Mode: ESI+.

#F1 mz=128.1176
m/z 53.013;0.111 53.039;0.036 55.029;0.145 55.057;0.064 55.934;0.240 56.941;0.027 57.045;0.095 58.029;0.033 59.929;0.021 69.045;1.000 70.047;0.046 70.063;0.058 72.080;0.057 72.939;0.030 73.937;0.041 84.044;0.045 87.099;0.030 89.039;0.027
Ion formula C6H14N3+; adduct and structure open. Eluted at 25 s.
Assigned peaks: 53.013 C2HN2+ (loss of C4H13N); 55.029 C2H3N2+ (loss of C4H11N); 57.045 C2H5N2+ (loss of C4H9N); 69.045 C3H5N2+ (loss of C3H9N); 72.080 C4H10N+ (loss of C2H4N2)

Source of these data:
Organism listed for the study: Marine sponges, algae and tunicates
Preparation in this study: Ethanol extracts partitioned with n-BuOH, analysed by UPLC-QTOF-MS/MS (Agilent 6545); pure compounds run as authentic standards.
Study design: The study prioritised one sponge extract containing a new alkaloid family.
This injection: method: UPLC-QTOF MS/MS, Agilent 6545; material: marine sponge n-BuOH extract; extract: n-BuOH partition of EtOH extract
Dataset: Marine Specimens Lab
MassIVE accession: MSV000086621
